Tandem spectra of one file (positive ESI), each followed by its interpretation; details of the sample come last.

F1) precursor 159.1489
vs above 50% of base peak	113.964, 142.122 [C8H16NO+ (NH3 lost)]
s 20-50%	72.081 [C4H10N+ (C4H9NO lost)], 131.974, 159.149 [C8H19N2O+ (precursor)]
m 5-20%	55.935, 71.050 [C4H7O+ (C4H12N2 lost)], 72.938, 90.948, 100.076 [C5H10NO+ (C3H9N lost)], 128.951, 135.945, 141.958, 142.087, 146.961, 153.955
w below 5%	56.943, 88.969, 98.060, 107.950, 118.065, 125.961
-> C8H19N2O+; most likely C8H18N2O as [M+H]+. No structure assigned. tR 4.8 min.
Candidates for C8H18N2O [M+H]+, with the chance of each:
- 5% N-(3-aminopropyl)pentanamide, CCCCC(=O)NCCCN (in silico)
- 5% putrescine-C4:0, CCCC(=O)NCCCCN
- 3% 5-amino-N-propylpentanamide, CCCNC(=O)CCCCN
- 87% something else

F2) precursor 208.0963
vs above 50% of base peak	162.091 [C10H12NO+ (CH2O2 lost)], 208.097 [C11H14NO3+ (precursor)]
s 20-50%	184.969
m 5-20%	95.086 [C7H11+], 145.065 [C10H9O+ (CH5NO2 lost)], 149.059 [C9H9O2+ (C2H5NO lost)], 164.107 [C10H14NO+ (CO2 lost)], 174.985, 180.081, 190.086 [C11H12NO2+ (H2O lost)]
w below 5%	69.070, 70.065, 84.960, 120.081, 126.054, 143.997, 147.115, 162.055, 167.056, 189.164, 191.071, 202.979
-> C11H14NO3+; most likely C11H13NO3 as [M+H]+. No structure assigned. tR 4.7 min.
Candidates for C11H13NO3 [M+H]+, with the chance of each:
- 22% 3-acetylphenylalanine, CC(=O)c1cccc(CC(N)C(=O)O)c1
- 9% 4-acetyl-phenylalanine, CC(=O)c1ccc(CC(N)C(=O)O)cc1
- 69% something else

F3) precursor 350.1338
vs above 50% of base peak	156.077 [C6H10N3O2+]
s 20-50%	110.071 [C5H8N3+]
m 5-20%	153.054 [C8H9O3+], 195.065 [C10H11O4+], 267.134 [C13H19N2O4+ (C3HNO2 lost)], 281.089 [C13H15NO6+•]
w below 5%	127.067, 188.034 [C10H6NO3+], 224.063
-> C16H20N3O6+; most likely C16H19N3O6 as [M+H]+. No structure assigned. Class: Carboxylic acids and derivatives. tR 4.9 min.

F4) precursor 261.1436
vs above 50% of base peak	86.097 [C5H12N+]
m 5-20%	84.081 [C5H10N+], 130.086 [C6H12NO2+], 148.060 [C5H10NO4+], 198.112
w below 5%	112.076, 113.060, 129.102 [C6H13N2O+], 130.050 [C5H8NO3+], 147.113 [C6H15N2O2+], 215.139 [C10H19N2O3+ (CH2O2 lost)], 261.145 [C11H21N2O5+ (precursor)]
-> Tentative: Leu-Glu (C11H20N2O5, [M+H]+), CC(C)CC(N)C(=O)NC(CCC(=O)O)C(=O)O, or a close isomer. Belongs to Carboxylic acids and derivatives. tR 4.8 min.

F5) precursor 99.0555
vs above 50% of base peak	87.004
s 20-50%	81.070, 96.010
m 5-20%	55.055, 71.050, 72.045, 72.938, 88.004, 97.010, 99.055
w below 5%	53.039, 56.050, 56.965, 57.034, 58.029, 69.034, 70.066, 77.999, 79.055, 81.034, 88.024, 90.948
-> Unknown. tR 4.9 min.

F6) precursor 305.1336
vs above 50% of base peak	96.045 [C5H6NO+], 126.055 [C6H8NO2+]
s 20-50%	84.081 [C5H10N+], 116.070 [C5H10NO2+], 144.065 [C6H10NO3+], 253.881
m 5-20%	70.066 [C4H8N+], 72.081 [C4H10N+], 84.045 [C4H6NO+], 86.097 [C5H12N+], 90.055 [C3H8NO2+], 97.028 [C5H5O2+], 98.060 [C5H8NO+], 99.044 [C5H7O2+], 113.060 [C6H9O2+], 114.055 [C5H8NO2+], 144.102 [C7H14NO2+], 162.076 [C6H12NO4+], 174.039 [C6H8NO5+], 215.902, 241.118 [C11H17N2O4+ (CH2O2 + H2O lost)], 305.130
-> Composition C12H21N2O7+; not identified further. tR 5.0 min.
Candidates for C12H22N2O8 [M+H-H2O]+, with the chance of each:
- 30% CC(NC(=O)C(C)OC1C(N)C(O)OC(CO)C1O)C(=O)O
- 70% something else

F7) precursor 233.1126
vs above 50% of base peak	90.055 [C3H8NO2+], 116.071 [C5H10NO2+]
s 20-50%	86.097 [C5H12N+], 102.055 [C4H8NO2+], 144.065 [C6H10NO3+ (C3H7NO2 lost)], 174.076 [C7H12NO4+ (C2H5NO lost)]
m 5-20%	70.066 [C4H8N+], 74.061 [C3H8NO+], 156.065 [C7H10NO3+ (C2H7NO2 lost)], 173.092 [C7H13N2O3+ (C2H4O2 lost)], 215.102 [C9H15N2O4+ (H2O lost)], 216.086 [C9H14NO5+ (NH3 lost)]
w below 5%	70.029 [C3H4NO+], 72.045, 84.081, 85.029, 116.107, 121.101, 146.060, 204.065, 215.145, 233.112 [C9H17N2O5+ (precursor)]
-> C9H17N2O5+; most likely C9H16N2O5 as [M+H]+. No structure assigned. Class: Carboxylic acids and derivatives. tR 4.9 min.

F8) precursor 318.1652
vs above 50% of base peak	116.071 [C5H10NO2+]
s 20-50%	130.086 [C6H12NO2+], 158.092 [C6H12N3O2+], 175.107 [C7H15N2O3+], 203.102 [C8H15N2O4+]
m 5-20%	70.066 [C4H8N+], 74.061 [C3H8NO+], 84.045 [C4H6NO+], 86.097 [C5H12N+], 102.055 [C4H8NO2+], 112.076 [C6H10NO+], 126.091 [C7H12NO+], 130.050 [C5H8NO3+], 144.102 [C7H14NO2+], 157.097 [C7H13N2O2+], 159.077 [C6H11N2O3+], 187.071 [C7H11N2O4+], 256.129 [C11H18N3O4+ (C2H6O2 lost)], 272.197
w below 5%	86.060, 217.118, 318.163 [C13H24N3O6+ (precursor)]
-> C13H24N3O6+; most likely C13H23N3O6 as [M+H]+. No structure assigned. Class: Carboxylic acids and derivatives. tR 4.9 min.
Candidates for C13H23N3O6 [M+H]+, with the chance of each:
- 20% Thr-Thr-Pro, CC(O)C(N)C(=O)NC(C(=O)N1CCCC1C(=O)O)C(C)O
- 80% something else

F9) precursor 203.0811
vs above 50% of base peak	157.076 [C10H9N2+ (CH2O2 lost)], 203.081 [C11H11N2O2+ (precursor)]
s 20-50%	86.097
m 5-20%	144.102
w below 5%	60.045, 69.070, 70.066, 84.045, 102.091, 125.096, 126.055 [C6H8NO2+ (C5H3N lost)], 130.065 [C9H8N+ (C2H3NO2 lost)], 130.086, 138.055 [C7H8NO2+ (C4H3N lost)], 143.118, 144.065, 158.080, 184.097, 185.071, 186.149
-> Composition C11H11N2O2+; not identified further. tR 5.0 min.
Candidates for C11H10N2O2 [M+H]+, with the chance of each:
- 6% Imino-tryptophan, N=C(Cc1c[nH]c2ccccc12)C(=O)O
- 4% 1,2,3,6-tetrahydropyrrolo[3,2-e]indole-2-carboxylic acid, O=C(O)C1Cc2c(ccc3[nH]ccc23)N1
- 90% something else

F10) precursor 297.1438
vs above 50% of base peak	297.144 [C14H21N2O5+ (precursor)]
s 20-50%	126.055 [C6H8NO2+], 126.091 [C7H12NO+], 130.086 [C6H12NO2+]
m 5-20%	57.071 [C4H9+], 69.070 [C5H9+], 71.086 [C5H11+], 81.070 [C6H9+], 83.086 [C6H11+], 84.081 [C5H10N+], 95.086 [C7H11+], 97.101 [C7H13+], 108.045 [C6H6NO+], 121.101 [C9H13+], 135.117 [C10H15+], 149.132 [C11H17+], 172.097 [C8H14NO3+], 247.241
w below 5%	85.065 [C5H9O+], 85.102 [C6H13+], 109.101 [C8H13+], 111.117 [C8H15+]
-> Ion formula probably C14H21N2O5+. tR 4.9 min.

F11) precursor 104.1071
vs above 50% of base peak	104.107 [C5H14NO+ (precursor)]
m 5-20%	58.066 [C3H8N+ dimethyliminium], 60.081 [C3H10N+ protonated trimethylamine]
w below 5%	56.050 [C3H6N+ (C2H8O lost)], 61.011, 62.061 [C2H8NO+ (C3H6 lost)], 69.034, 86.060, 87.044
-> C5H14NO, seen as [M]+; assigned to Choline, C[N+](C)(C)CCO. Class: Organonitrogen compounds. tR 4.8 min.
Candidates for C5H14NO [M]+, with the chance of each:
- 93% Choline, C[N+](C)(C)CCO
- 7% something else

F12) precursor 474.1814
vs above 50% of base peak	85.029 [C4H5O2+], 175.060 [C7H11O5+]
s 20-50%	97.028 [C5H5O2+], 115.039 [C5H7O3+], 127.039 [C6H7O3+], 157.050 [C7H9O4+]
w below 5%	145.049 [C6H9O4+], 387.696
-> C17H32NO14+; most likely C17H28O14 as [M+NH4]+. No structure assigned. tR 4.9 min.

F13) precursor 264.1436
vs above 50% of base peak	200.128 [C10H18NO3+ (CH2O2 + H2O lost)], 246.133 [C11H20NO5+ (H2O lost)]
s 20-50%	86.097 [C5H12N+], 166.072, 218.138 [C10H20NO4+ (CH2O2 lost)], 228.123 [C11H18NO4+ (2 H2O lost)]
m 5-20%	118.086, 131.058, 132.102 [C6H14NO2+], 182.117 [C10H16NO2+ (CH6O4 lost)]
w below 5%	57.034, 73.029, 97.029 [C5H5O2+], 104.053, 115.039, 128.106 [C7H14NO+], 133.049, 150.059, 183.077, 191.045, 210.112 [C11H16NO3+ (3 H2O lost)], 236.113
-> Level 3: related to the [M+H]+ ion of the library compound, CC(C)(C)C(N)C(=O)OCC(=O)C(O)C(O)C(O)CO, with -CH2O (-30.0106 Da). Formula C11H21NO6, [M+H]+. The formula is firmer than the structure. tR 5.0 min.

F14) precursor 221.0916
vs above 50% of base peak	175.086 [C10H11N2O+ (CH2O2 lost)]
s 20-50%	157.076 [C10H9N2+ (CH2O2 + H2O lost)], 158.060 [C10H8NO+ (CH5NO2 lost)], 203.081 [C11H11N2O2+ (H2O lost)]
m 5-20%	57.071 [C4H9+], 111.081 [C7H11O+], 130.065 [C9H8N+ (C2H5NO3 lost)], 132.044 [C8H6NO+ (C3H7NO2 lost)], 193.159, 221.092 [C11H13N2O3+ (precursor)]
w below 5%	95.086, 107.085, 109.101, 121.065, 133.101, 137.096, 153.091, 165.091, 175.148, 186.055, 204.065 [C11H10NO3+ (NH3 lost)]
-> C11H13N2O3+; most likely C11H12N2O3 as [M+H]+. No structure assigned. tR 4.9 min.
Candidates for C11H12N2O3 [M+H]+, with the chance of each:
- 37% Oxindolylalanine, NC(CC1C(=O)Nc2ccccc21)C(=O)O
- 4% O=C(O)C1CC2c3ccccc3NOC2N1
- 4% 2-(3-amino-2-oxo-3,4-dihydro-1H-quinolin-4-yl)acetic acid, NC1C(=O)Nc2ccccc2C1CC(=O)O
- 3% O=C(O)C1CC2(O)c3ccccc3NC2N1
- 52% something else

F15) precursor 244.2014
vs above 50% of base peak	114.091 [C6H12NO+], 244.201 [C12H26N3O2+ (precursor)]
s 20-50%	198.124
m 5-20%	84.081 [C5H10N+], 100.076 [C5H10NO+], 185.165 [C10H21N2O+ (C2H5NO lost)]
w below 5%	70.066, 72.045 [C3H6NO+], 72.081 [C4H10N+], 113.034 [C4H5N2O2+], 116.070, 131.117 [C6H15N2O+], 180.113, 227.175
-> Composition C12H26N3O2+; not identified further. Class: Carboxylic acids and derivatives. tR 4.9 min.

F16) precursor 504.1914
vs above 50% of base peak	85.029 [C4H5O2+], 127.039 [C6H7O3+], 145.049 [C6H9O4+]
s 20-50%	103.039 [C4H7O3+], 163.060 [C6H11O5+], 187.060 [C8H11O5+]
m 5-20%	97.029 [C5H5O2+], 99.044 [C5H7O2+], 109.028 [C6H5O2+], 137.046, 205.071 [C8H13O6+], 271.081 [C12H15O7+], 289.092, 307.104
w below 5%	78.901, 92.108, 164.860, 164.877, 177.000, 244.920, 277.203, 388.910
-> C18H34NO15+; most likely C18H30O15 as [M+NH4]+. No structure assigned. tR 5.0 min.

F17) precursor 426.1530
vs above 50% of base peak	96.045 [C5H6NO+], 126.055 [C6H8NO2+], 144.065 [C6H10NO3+]
s 20-50%	104.053 [C4H10NS+], 205.063, 230.047 [C9H12NO4S+], 247.074 [C9H15N2O4S+], 325.085 [C14H17N2O5S+], 342.111 [C14H20N3O5S+ (CH8O4 lost)], 372.121 [C15H22N3O6S+ (3 H2O lost)]
m 5-20%	61.011 [C2H5S+], 133.032 [C5H9O2S+], 150.058 [C5H12NO2S+], 165.066 [C8H9N2O2+], 182.045 [C8H8NO4+], 184.043 [C8H10NO2S+], 276.144 [C12H22NO6+], 324.100 [C14H18N3O4S+], 331.096 [C13H19N2O6S+ (C2H9NO3 lost)], 349.107 [C13H21N2O7S+ (C2H7NO2 lost)], 355.096 [C15H19N2O6S+ (H9NO3 lost)], 373.105 [C15H21N2O7S+ (2 H2O + NH3 lost)]
-> C15H28N3O9S+; most likely C15H27N3O9S as [M+H]+. No structure assigned. tR 4.9 min.

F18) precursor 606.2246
vs above 50% of base peak	97.029 [C5H5O2+], 175.060 [C7H11O5+]
s 20-50%	85.029 [C4H5O2+], 115.039 [C5H7O3+], 127.039 [C6H7O3+], 157.049 [C7H9O4+]
m 5-20%	73.029 [C3H5O2+], 211.060 [C10H11O5+]
w below 5%	133.050, 139.039, 141.061, 330.167, 375.682
-> C22H40NO18+; most likely C22H36O18 as [M+NH4]+. No structure assigned. Class: Organooxygen compounds. tR 5.0 min.

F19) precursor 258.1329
vs above 50% of base peak	86.097 [C5H12N+], 97.029 [C5H5O2+], 104.107 [C5H14NO+], 212.128 [C11H18NO3+ (CH2O2 lost)]
s 20-50%	57.071 [C4H9+], 71.086 [C5H11+], 112.039 [C5H6NO2+], 125.071, 128.070 [C6H10NO2+], 142.049 [C6H8NO3+], 143.057, 164.106 [C10H14NO+ (C2H6O4 lost)], 166.097, 210.112 [C11H16NO3+ (CH4O2 lost)], 240.087, 241.089
m 5-20%	70.066 [C4H8N+], 81.034 [C5H5O+], 84.081 [C5H10N+], 111.044 [C6H7O2+], 146.027, 194.081 [C10H12NO3+ (C2H8O2 lost)]
-> C12H20NO5+; most likely C12H19NO5 as [M+H]+. No structure assigned. tR 4.8 min.

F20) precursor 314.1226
vs above 50% of base peak	165.054 [C9H9O3+], 250.106 [C13H16NO4+ (CH2O2 + H2O lost)], 278.102 [C14H16NO5+ (2 H2O lost)], 296.113 [C14H18NO6+ (H2O lost)]
s 20-50%	70.066 [C4H8N+], 136.075 [C8H10NO+], 217.118
m 5-20%	54.908, 57.071 [C4H9+], 71.086 [C5H11+], 84.081 [C5H10N+], 107.955, 114.055 [C5H8NO2+], 126.055 [C6H8NO2+], 131.058, 132.065 [C5H10NO3+], 147.043 [C9H7O2+], 154.049 [C7H8NO3+], 160.075 [C10H10NO+], 182.081 [C9H12NO3+], 268.117, 296.148
-> C14H20NO7+; most likely C14H19NO7 as [M+H]+. No structure assigned. Class: Carboxylic acids and derivatives. tR 4.8 min.
Candidates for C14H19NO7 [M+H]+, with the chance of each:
- 10% O=C(O)C(Cc1ccc(O)cc1)NCC1(O)OCC(O)C1O (in silico)
- 7% O=C(O)C(Cc1ccc(O)cc1)NCC(=O)C(O)C(O)CO (in silico)
- 83% something else

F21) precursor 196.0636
vs above 50% of base peak	126.022 [C2H8NO3S+ (C4H6O lost)]
s 20-50%	71.050 [C4H7O+]
m 5-20%	89.060 [C4H9O2+], 151.061
w below 5%	96.045, 108.011, 113.964, 131.974, 150.055, 150.091, 168.065, 196.062 [C6H14NO4S+ (precursor)]
-> C6H14NO4S+; most likely C6H13NO4S as [M+H]+. No structure assigned. tR 4.8 min.
Candidates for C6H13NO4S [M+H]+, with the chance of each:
- 14% 2-(butanoylamino)ethanesulfonic acid, CCCC(=O)NCCS(=O)(=O)O (in silico)
- 86% something else

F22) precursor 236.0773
vs above 50% of base peak	178.072 [C7H8N5O+ (C2H2O2 lost)], 190.072 [C8H8N5O+ (CH2O2 lost)], 208.083 [C8H10N5O2+ (CO lost)], 236.077 [C9H10N5O3+ (precursor)]
s 20-50%	159.065
m 5-20%	57.071, 84.081, 146.060, 179.106, 194.096
w below 5%	59.050, 70.065, 81.070, 86.097, 95.085, 101.060, 113.060, 116.070, 158.117, 212.963, 218.065, 218.138
-> Composition C9H10N5O3+; not identified further. tR 4.9 min.

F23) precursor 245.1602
vs above 50% of base peak	245.161 [C10H21N4O3+ (precursor)]
s 20-50%	157.097 [C7H13N2O2+ (C3H8N2O lost)], 158.081 [C7H12NO3+ (C3H9N3 lost)], 175.107 [C7H15N2O3+ (C3H6N2 lost)]
m 5-20%	70.066 [C4H8N+], 71.061 [C3H7N2+], 86.097 [C5H12N+], 114.091 [C6H12NO+], 115.087 [C5H11N2O+], 116.071 [C5H10NO2+], 127.087 [C6H11N2O+], 172.108 [C7H14N3O2+ (C3H7NO lost)], 182.118, 200.128, 203.150 [C8H19N4O2+ (C2H2O lost)], 214.118 [C9H16N3O3+ (CH5N lost)], 228.122
w below 5%	100.076 [C5H10NO+], 112.076 [C6H10NO+], 113.035 [C4H5N2O2+], 114.055 [C5H8NO2+], 140.071 [C7H10NO2+]
-> C10H21N4O3+; most likely C10H20N4O3 as [M+H]+. No structure assigned. Class: Carboxylic acids and derivatives. tR 4.7 min.
Candidates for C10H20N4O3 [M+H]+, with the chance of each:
- 23% CN=C(NC)NCCCC(NC(C)=O)C(=O)O (in silico)
- 77% something else

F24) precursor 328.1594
vs above 50% of base peak	87.044 [C4H7O2+], 111.044 [C6H7O2+], 129.055 [C6H9O3+]
s 20-50%	75.045 [C3H7O2+], 85.029 [C4H5O2+], 97.029 [C5H5O2+], 147.065 [C6H11O4+]
m 5-20%	69.034 [C4H5O+], 70.066, 310.129
w below 5%	57.071, 73.029, 83.049 [C5H7O+], 116.070, 130.086, 173.081 [C8H13O4+], 185.093
-> C12H26NO9+; most likely C12H22O9 as [M+NH4]+. No structure assigned. tR 4.9 min.

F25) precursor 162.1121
vs above 50% of base peak	98.097 [C6H12N+ (CH2O2 + H2O lost)], 116.107 [C6H14NO+ (CH2O2 lost)]
s 20-50%	81.070 [C6H9+ (CH7NO3 lost)], 144.102 [C7H14NO2+ (H2O lost)], 162.112 [C7H16NO3+ (precursor)]
m 5-20%	69.034 [C4H5O+ (C3H11NO2 lost)], 74.024 [C2H4NO2+ (C5H12O lost)], 84.960, 99.081 [C6H11O+ (CH5NO2 lost)], 109.065 [C7H9O+ (2 H2O + NH3 lost)], 116.972, 117.980, 127.075 [C7H11O2+ (H2O + NH3 lost)], 132.966, 139.982
w below 5%	88.040 [C3H6NO2+ (C4H10O lost)], 114.956, 115.963, 116.071 [C5H10NO2+ (C2H6O lost)], 133.974, 134.081 [C5H12NO3+ (C2H4 lost)], 144.065
-> Composition C7H16NO3+; not identified further. Class: Carboxylic acids and derivatives. tR 5.0 min.

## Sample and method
Sample origin: Mus musculus
Treatment: high-fat diet
Dataset: The effect of Hyperoside in High-fat Fed mus on Metabolism
Keywords: hyperin, intestinal flora, transcriptomics, metabolomics
